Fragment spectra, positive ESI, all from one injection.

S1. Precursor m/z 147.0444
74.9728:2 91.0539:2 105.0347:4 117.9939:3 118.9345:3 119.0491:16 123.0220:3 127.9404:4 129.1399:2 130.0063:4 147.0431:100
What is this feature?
Composition C9H7O2+; not identified further. Estimated probability 0.94. RT 1.2 min.
Annotated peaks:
  91.0539 C7H7+ loss of C2O2
  105.0347 C7H5O+ loss of C2H2O
  119.0491 C8H7O+ loss of CO
  147.0431 C9H7O2+ precursor

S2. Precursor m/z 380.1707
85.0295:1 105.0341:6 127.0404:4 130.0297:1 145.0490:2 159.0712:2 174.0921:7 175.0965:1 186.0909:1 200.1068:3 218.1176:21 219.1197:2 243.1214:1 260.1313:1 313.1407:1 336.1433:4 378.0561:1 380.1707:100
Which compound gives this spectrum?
C19H26NO7+; most likely C19H25NO7 as [M+H]+. No structure assigned. Estimated probability 0.91. RT 1.6 min.
Annotated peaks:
  85.0295 C4H5O2+
  105.0341 C7H5O+
  145.0490 C6H9O4+
  174.0921 C11H12NO+
  186.0909 C12H12NO+
  200.1068 C13H14NO+
  218.1176 C13H16NO2+
  336.1433 C17H22NO6+ loss of C2H4O
  380.1707 C19H26NO7+ precursor

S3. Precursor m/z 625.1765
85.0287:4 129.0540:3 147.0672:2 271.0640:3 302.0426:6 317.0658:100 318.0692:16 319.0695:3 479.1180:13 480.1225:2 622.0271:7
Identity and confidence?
Level 2: isorhamnetin-3-O-rutinoside | C28H32O16 | [M+H]+ | COc1cc(-c2oc3cc(O)cc(O)c3c(=O)c2OC2OC(COC3OC(C)C(O)C(O)C3O)C(O)C(O)C2O)ccc1O Alternative with the same formula: Isorhamnetin 3-O-neohesperidoside (COc1cc(-c2oc3cc(O)cc(O)c3c(=O)c2OC2OC(CO)C(O)C(O)C2OC2OC(C)C(O)C(O)C2O)ccc1O). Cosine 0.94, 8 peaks. RT 2.7 min.
Annotated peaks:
  85.0287 C4H5O2+
  129.0540 C6H9O3+
  317.0658 C16H13O7+
  479.1180 C22H23O12+

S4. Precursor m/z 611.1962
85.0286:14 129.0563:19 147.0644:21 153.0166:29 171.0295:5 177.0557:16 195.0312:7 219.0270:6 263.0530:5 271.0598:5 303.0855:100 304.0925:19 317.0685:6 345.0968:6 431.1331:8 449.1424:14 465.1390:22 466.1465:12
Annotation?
[M+H]+ of C28H34O15: Neohesperidin, COc1ccc(C2CC(=O)c3c(O)cc(OC4OC(CO)C(O)C(O)C4OC4OC(C)C(O)C(O)C4O)cc3O2)cc1O, or an isomer much like it. Estimated probability 0.95. RT 2.7 min.
Structure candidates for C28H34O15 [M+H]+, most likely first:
  30% Hesperidin, COc1ccc(C2CC(=O)c3c(O)cc(OC4OC(COC5OC(C)C(O)C(O)C5O)C(O)C(O)C4O)cc3O2)cc1O
  15% Neohesperidin, COc1ccc(C2CC(=O)c3c(O)cc(OC4OC(CO)C(O)C(O)C4OC4OC(C)C(O)C(O)C4O)cc3O2)cc1O
  55% not listed
Annotated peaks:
  85.0286 C4H5O2+
  171.0295 C7H7O5+
  177.0557 C10H9O3+
  271.0598 C15H11O5+
  303.0855 C16H15O6+
  345.0968 C18H17O7+
  431.1331 C22H23O9+
  465.1390 C22H25O11+
  466.1465 C22H26O11+•

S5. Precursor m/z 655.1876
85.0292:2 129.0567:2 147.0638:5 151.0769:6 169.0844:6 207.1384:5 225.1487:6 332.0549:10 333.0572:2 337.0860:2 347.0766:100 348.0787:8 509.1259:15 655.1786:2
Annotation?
Composition C29H35O17+; not identified further. Estimated probability 1.00. RT 2.7 min.
Annotated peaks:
  207.1384 C13H19O2+
  225.1487 C13H21O3+
  347.0766 C17H15O8+

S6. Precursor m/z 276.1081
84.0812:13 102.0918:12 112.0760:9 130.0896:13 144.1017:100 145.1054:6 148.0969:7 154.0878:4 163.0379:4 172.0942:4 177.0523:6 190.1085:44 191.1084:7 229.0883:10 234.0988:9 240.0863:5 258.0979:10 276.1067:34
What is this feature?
C11H18NO7+; most likely C11H17NO7 as [M+H]+. No structure assigned. Estimated probability 0.95. RT 1.4 min.
Annotated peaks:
  84.0812 C5H10N+
  102.0918 C5H12NO+
  112.0760 C6H10NO+
  144.1017 C7H14NO2+
  148.0969 C6H14NO3+
  190.1085 C8H16NO4+ loss of C3H2O3
  234.0988 C9H16NO6+ loss of C2H2O
  240.0863 C11H14NO5+ loss of 2 H2O
  258.0979 C11H16NO6+ loss of H2O
  276.1067 C11H18NO7+ precursor

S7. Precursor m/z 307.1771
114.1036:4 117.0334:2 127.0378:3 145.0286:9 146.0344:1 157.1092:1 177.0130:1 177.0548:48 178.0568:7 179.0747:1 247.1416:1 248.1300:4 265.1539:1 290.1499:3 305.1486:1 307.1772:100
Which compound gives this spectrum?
Level 3: C15H22N4O3 | [M+H]+ | Feruloyl agmatine or isomer | COc1cc(C=CC(=O)NCCCCN=C(N)N)ccc1O. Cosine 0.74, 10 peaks. RT 1.8 min.
Annotated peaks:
  114.1036 C5H12N3+
  117.0334 C8H5O+
  145.0286 C9H5O2+
  177.0548 C10H9O3+
  290.1499 C15H20N3O3+ loss of NH3
  307.1772 C15H23N4O3+ precursor

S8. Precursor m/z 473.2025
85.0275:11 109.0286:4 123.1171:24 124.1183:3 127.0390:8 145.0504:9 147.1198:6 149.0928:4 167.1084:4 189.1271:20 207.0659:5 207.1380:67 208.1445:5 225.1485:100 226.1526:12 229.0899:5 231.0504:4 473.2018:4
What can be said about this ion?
Composition C22H33O11+; not identified further. Estimated probability 0.99. RT 2.2 min.
Annotated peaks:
  123.1171 C9H15+
  127.0390 C6H7O3+
  145.0504 C6H9O4+
  189.1271 C13H17O+
  207.0659 C11H11O4+
  207.1380 C13H19O2+
  225.1485 C13H21O3+
  231.0504 C9H11O7+
  473.2018 C22H33O11+ precursor

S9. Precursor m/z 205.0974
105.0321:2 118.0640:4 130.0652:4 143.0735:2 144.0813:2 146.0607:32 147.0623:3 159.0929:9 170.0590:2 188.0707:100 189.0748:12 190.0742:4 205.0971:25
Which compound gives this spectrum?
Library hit: Tryptophan; C11H12N2O2; [M+H]+; O=C(O)C(N)Cc1c[nH]c2ccccc12. The spectrum does not separate it from O=C(O)CNCc1c[nH]c2ccccc12. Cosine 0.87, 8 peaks. RT 1.4 min.
Annotated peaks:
  144.0813 C10H10N+ loss of CH3NO2
  146.0607 C9H8NO+ loss of C2H5NO
  159.0929 C10H11N2+ loss of CH2O2
  188.0707 C11H10NO2+ loss of NH3
  205.0971 C11H13N2O2+ precursor

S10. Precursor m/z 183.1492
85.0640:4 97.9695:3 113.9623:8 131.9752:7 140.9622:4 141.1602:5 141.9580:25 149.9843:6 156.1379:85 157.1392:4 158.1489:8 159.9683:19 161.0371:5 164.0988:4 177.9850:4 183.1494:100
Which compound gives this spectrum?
C10H19N2O+; most likely C10H18N2O as [M+H]+. No structure assigned. Estimated probability 0.90. RT 2.9 min.
Annotated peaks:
  85.0640 C5H9O+ loss of C5H10N2
  156.1379 C9H18NO+ loss of HCN
  183.1494 C10H19N2O+ precursor

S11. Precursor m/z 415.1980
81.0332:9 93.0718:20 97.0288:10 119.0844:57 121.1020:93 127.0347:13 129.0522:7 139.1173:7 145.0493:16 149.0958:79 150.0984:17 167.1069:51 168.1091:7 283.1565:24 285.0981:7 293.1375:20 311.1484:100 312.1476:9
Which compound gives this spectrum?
Composition C20H31O9+; not identified further. Estimated probability 0.99. RT 3.1 min.
Annotated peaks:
  81.0332 C5H5O+
  97.0288 C5H5O2+
  121.1020 C9H13+
  145.0493 C6H9O4+
  149.0958 C10H13O+
  167.1069 C10H15O2+
  285.0981 C13H17O7+
  311.1484 C16H23O6+

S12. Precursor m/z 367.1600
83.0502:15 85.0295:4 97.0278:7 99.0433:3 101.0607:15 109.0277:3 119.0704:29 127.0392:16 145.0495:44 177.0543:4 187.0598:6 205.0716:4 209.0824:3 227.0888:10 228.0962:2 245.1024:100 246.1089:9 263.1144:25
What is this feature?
C15H27O10+; most likely C15H26O10 as [M+H]+. No structure assigned. Class: Saccharolipids. Estimated probability 0.97. RT 1.8 min.
Annotated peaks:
  83.0502 C5H7O+
  97.0278 C5H5O2+
  101.0607 C5H9O2+
  119.0704 C5H11O3+
  127.0392 C6H7O3+
  145.0495 C6H9O4+
  177.0543 C10H9O3+
  187.0598 C8H11O5+
  245.1024 C11H17O6+

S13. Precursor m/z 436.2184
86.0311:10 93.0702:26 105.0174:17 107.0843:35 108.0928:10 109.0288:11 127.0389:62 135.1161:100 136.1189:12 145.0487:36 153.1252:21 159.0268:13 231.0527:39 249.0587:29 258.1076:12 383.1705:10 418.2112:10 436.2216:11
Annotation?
Composition C19H34NO10+; not identified further. Estimated probability 1.00. RT 2.6 min.
Annotated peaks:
  93.0702 C7H9+
  109.0288 C6H5O2+
  127.0389 C6H7O3+
  135.1161 C10H15+
  231.0527 C12H9NO4+•
  383.1705 C19H27O8+ loss of 2 H2O + NH3
  436.2216 C19H34NO10+ precursor

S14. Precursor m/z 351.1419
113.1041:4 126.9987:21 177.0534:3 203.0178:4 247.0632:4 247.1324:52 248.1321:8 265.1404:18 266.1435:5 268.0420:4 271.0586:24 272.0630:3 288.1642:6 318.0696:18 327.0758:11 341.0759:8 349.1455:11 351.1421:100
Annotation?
C16H24NaO7+; most likely C16H24O7 as [M+Na]+. No structure assigned. Estimated probability 0.90. RT 2.7 min.
Annotated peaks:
  177.0534 C8H10NaO3+
  247.1324 C15H19O3+
  265.1404 C13H22NaO4+ loss of C3H2O3
  351.1421 C16H24NaO7+ precursor

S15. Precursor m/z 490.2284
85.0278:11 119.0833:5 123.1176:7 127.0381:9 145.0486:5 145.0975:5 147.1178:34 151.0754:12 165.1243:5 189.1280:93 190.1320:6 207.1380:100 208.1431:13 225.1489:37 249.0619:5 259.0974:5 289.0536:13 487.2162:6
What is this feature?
C22H36NO11+; most likely C22H32O11 as [M+NH4]+. No structure assigned. Estimated probability 0.97. RT 2.2 min.
Annotated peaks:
  85.0278 C4H5O2+
  123.1176 C9H15+
  147.1178 C11H15+
  151.0754 C9H11O2+
  189.1280 C13H17O+
  207.1380 C13H19O2+
  225.1489 C13H21O3+
  249.0619 C9H13O8+
  259.0974 C15H15O4+

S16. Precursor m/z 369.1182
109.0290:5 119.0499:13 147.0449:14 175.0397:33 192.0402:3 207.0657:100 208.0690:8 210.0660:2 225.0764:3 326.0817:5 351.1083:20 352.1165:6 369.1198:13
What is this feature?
Composition C17H21O9+; not identified further. Estimated probability 1.00. RT 2.8 min.
Annotated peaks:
  109.0290 C6H5O2+
  119.0499 C8H7O+
  147.0449 C9H7O2+
  175.0397 C10H7O3+
  207.0657 C11H11O4+
  351.1083 C17H19O8+ loss of H2O
  369.1198 C17H21O9+ precursor

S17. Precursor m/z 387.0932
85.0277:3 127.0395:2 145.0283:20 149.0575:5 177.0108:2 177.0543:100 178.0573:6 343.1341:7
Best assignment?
C16H19O11+; most likely C16H18O11 as [M+H]+. No structure assigned. Estimated probability 0.95. RT 1.6 min.
Structure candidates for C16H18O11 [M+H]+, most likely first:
  30% O-Feruloylgalactaric acid, COc1cc(C=CC(=O)OC(C(=O)O)C(O)C(O)C(O)C(=O)O)ccc1O
  70% not listed
Annotated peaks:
  145.0283 C9H5O2+
  177.0543 C10H9O3+

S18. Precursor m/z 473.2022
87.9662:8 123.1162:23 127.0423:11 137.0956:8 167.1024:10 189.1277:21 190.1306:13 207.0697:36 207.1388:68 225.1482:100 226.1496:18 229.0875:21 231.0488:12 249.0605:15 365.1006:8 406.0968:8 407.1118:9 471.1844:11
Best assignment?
Composition C22H33O11+; not identified further. Estimated probability 0.95. RT 2.3 min.
Annotated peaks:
  123.1162 C9H15+
  137.0956 C9H13O+
  189.1277 C13H17O+
  207.1388 C13H19O2+
  225.1482 C13H21O3+
  249.0605 C9H13O8+

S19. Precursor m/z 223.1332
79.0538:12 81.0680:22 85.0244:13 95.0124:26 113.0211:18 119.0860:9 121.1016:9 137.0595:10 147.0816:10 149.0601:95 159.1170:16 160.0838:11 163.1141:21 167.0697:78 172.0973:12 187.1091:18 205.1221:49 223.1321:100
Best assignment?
Composition C13H19O3+; not identified further. Estimated probability 0.99. RT 1.9 min.
Annotated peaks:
  79.0538 C6H7+
  95.0124 C5H3O2+
  119.0860 C9H11+
  121.1016 C9H13+
  137.0595 C8H9O2+ loss of C5H10O
  147.0816 C10H11O+ loss of C3H8O2
  149.0601 C9H9O2+ loss of C4H10O
  159.1170 C12H15+ loss of CH2O2 + H2O
  167.0697 C9H11O3+ loss of C4H8
  205.1221 C13H17O2+ loss of H2O
  223.1321 C13H19O3+ precursor

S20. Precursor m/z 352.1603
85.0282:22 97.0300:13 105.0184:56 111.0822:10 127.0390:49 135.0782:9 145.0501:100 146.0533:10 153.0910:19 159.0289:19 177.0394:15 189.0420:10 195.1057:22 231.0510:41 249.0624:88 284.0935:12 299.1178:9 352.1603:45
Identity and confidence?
C14H26NO9+; most likely C14H22O9 as [M+NH4]+. No structure assigned. Estimated probability 0.97. RT 2.1 min.
Structure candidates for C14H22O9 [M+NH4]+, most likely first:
  8% CC(C)=CCOC1OC(COC(=O)CC(=O)O)C(O)C(O)C1O (in silico)
  3% C=CC(C)(C)OC1OC(COC(=O)CC(=O)O)C(O)C(O)C1O (in silico)
  89% not listed
Annotated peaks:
  85.0282 C4H5O2+
  105.0184 C3H5O4+
  127.0390 C6H7O3+
  145.0501 C6H9O4+
  153.0910 C9H13O2+
  159.0289 C6H7O5+
  177.0394 C6H9O6+
  189.0420 C10H7NO3+•
  352.1603 C14H26NO9+ precursor

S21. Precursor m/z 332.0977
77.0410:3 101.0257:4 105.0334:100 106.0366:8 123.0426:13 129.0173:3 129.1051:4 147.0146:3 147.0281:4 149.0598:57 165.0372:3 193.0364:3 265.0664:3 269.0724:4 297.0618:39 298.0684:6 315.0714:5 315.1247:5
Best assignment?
C13H18NO9+; most likely C13H14O9 as [M+NH4]+. No structure assigned. Estimated probability 0.96. RT 1.2 min.
Structure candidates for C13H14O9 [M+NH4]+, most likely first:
  50% 2-benzoyloxy-3,4,5-trihydroxyhexanedioic acid, O=C(OC(C(=O)O)C(O)C(O)C(O)C(=O)O)c1ccccc1
  4% O=C(OC(C(O)C(=O)O)C(O)C(O)C(=O)O)c1ccccc1 (in silico)
  46% not listed
Annotated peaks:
  105.0334 C7H5O+
  149.0598 C9H9O2+
  297.0618 C13H13O8+ loss of H2O + NH3
  315.0714 C13H15O9+ loss of NH3

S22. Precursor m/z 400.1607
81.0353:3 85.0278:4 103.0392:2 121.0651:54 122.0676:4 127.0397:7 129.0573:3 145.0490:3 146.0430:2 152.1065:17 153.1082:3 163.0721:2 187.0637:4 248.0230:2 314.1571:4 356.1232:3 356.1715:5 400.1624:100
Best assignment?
C18H26NO9+; most likely C18H25NO9 as [M+H]+. No structure assigned. Estimated probability 0.94. RT 1.2 min.
Structure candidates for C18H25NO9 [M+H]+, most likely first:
  22% CNCCc1ccc(OC2OC(COC(=O)CC(=O)O)C(O)C(O)C2O)cc1 (in silico)
  78% not listed
Annotated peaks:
  85.0278 C4H5O2+
  121.0651 C8H9O+
  127.0397 C6H7O3+
  145.0490 C6H9O4+
  152.1065 C9H14NO+
  356.1715 C17H26NO7+ loss of CO2
  400.1624 C18H26NO9+ precursor

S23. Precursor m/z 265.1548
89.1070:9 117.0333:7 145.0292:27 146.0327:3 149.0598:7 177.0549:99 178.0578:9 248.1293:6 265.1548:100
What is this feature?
Putatively Feruloylputrescine (C14H20N2O3, [M+H]+): COc1cc(C=CC(=O)NCCCCN)ccc1O. RT 1.4 min.
Annotated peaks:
  89.1070 C4H13N2+ from *NCCCCN
  117.0333 C8H5O+
  145.0292 C9H5O2+
  149.0598 C9H9O2+ from *C=Cc1ccc(O)c(OC)c1
  177.0549 C10H9O3+ feruloyl acylium
  248.1293 C14H18NO3+ loss of NH3
  265.1548 C14H21N2O3+ precursor

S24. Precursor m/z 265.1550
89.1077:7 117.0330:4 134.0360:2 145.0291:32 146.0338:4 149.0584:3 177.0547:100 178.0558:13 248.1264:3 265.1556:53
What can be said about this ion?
Level 2: Feruloylputrescine | C14H20N2O3 | [M+H]+ | COc1cc(C=CC(=O)NCCCCN)ccc1O. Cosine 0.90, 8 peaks. RT 1.4 min.
Annotated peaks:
  89.1077 C4H13N2+ from *NCCCCN
  117.0330 C8H5O+
  145.0291 C9H5O2+
  177.0547 C10H9O3+ feruloyl acylium
  265.1556 C14H21N2O3+ precursor

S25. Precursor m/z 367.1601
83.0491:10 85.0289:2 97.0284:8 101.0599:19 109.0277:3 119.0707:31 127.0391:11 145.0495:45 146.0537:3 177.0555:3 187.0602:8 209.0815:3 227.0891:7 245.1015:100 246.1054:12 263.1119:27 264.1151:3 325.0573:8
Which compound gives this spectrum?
C15H27O10+; most likely C15H26O10 as [M+H]+. No structure assigned. Class: Saccharolipids. Estimated probability 0.97. RT 1.8 min.
Annotated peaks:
  83.0491 C5H7O+
  97.0284 C5H5O2+
  101.0599 C5H9O2+
  119.0707 C5H11O3+
  127.0391 C6H7O3+
  145.0495 C6H9O4+
  187.0602 C8H11O5+
  245.1015 C11H17O6+
  263.1119 C11H19O7+

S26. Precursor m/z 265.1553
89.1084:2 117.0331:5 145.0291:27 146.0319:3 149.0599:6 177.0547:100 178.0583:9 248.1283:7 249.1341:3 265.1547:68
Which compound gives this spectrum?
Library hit: Feruloylputrescine; C14H20N2O3; [M+H]+; COc1cc(C=CC(=O)NCCCCN)ccc1O. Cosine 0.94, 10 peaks. RT 1.5 min.
Annotated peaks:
  89.1084 C4H13N2+ from *NCCCCN
  117.0331 C8H5O+
  145.0291 C9H5O2+
  149.0599 C9H9O2+ from *C=Cc1ccc(O)c(OC)c1
  177.0547 C10H9O3+ feruloyl acylium
  248.1283 C14H18NO3+ loss of NH3
  265.1547 C14H21N2O3+ precursor

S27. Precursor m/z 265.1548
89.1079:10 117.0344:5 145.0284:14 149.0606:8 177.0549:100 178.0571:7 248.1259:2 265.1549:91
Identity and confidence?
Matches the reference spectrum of Feruloylputrescine. Formula C14H20N2O3, ion [M+H]+, structure COc1cc(C=CC(=O)NCCCCN)ccc1O. RT 1.4 min.
Annotated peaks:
  89.1079 C4H13N2+ from *NCCCCN
  117.0344 C8H5O+
  145.0284 C9H5O2+
  149.0606 C9H9O2+ from *C=Cc1ccc(O)c(OC)c1
  177.0549 C10H9O3+ feruloyl acylium
  265.1549 C14H21N2O3+ precursor

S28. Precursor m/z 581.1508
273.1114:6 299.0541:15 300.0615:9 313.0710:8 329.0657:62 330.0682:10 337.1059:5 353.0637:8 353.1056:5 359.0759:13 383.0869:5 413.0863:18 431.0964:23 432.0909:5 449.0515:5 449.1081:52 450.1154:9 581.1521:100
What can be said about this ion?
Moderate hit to 2''-O-beta-D-Xylopyranosylorientin, O=c1cc(-c2ccc(O)c(O)c2)oc2c(C3OC(CO)C(O)C(O)C3OC3OCC(O)C(O)C3O)c(O)cc(O)c12; C26H28O15 as [M+H]+. The formula is firmer than the structure. RT 2.2 min.
Annotated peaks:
  313.0710 C17H13O6+
  329.0657 C17H13O7+
  359.0759 C18H15O8+
  413.0863 C21H17O9+
  431.0964 C21H19O10+
  449.1081 C21H21O11+
  450.1154 C21H22O11+•
  581.1521 C26H29O15+ precursor

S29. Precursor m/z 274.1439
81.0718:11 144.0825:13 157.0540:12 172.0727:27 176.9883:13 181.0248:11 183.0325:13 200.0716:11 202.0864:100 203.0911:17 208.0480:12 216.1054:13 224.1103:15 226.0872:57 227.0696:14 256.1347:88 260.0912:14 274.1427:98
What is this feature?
Composition C16H20NO3+; not identified further. Estimated probability 0.98. RT 2.0 min.
Annotated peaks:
  200.0716 C12H10NO2+ loss of C4H10O
  202.0864 C12H12NO2+ loss of C4H8O
  226.0872 C14H12NO2+ loss of C2H8O
  256.1347 C16H18NO2+ loss of H2O
  274.1427 C16H20NO3+ precursor

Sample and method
Sample origin: Citrus sinensis
MS platform: maXis 4G
Preparation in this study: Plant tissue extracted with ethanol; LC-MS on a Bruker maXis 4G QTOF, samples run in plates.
Strain: Valencia
Material: Leaf
Hlb disease rating: 2.5
Health: Unclassified
Genotype: rootstock: Swingle
Data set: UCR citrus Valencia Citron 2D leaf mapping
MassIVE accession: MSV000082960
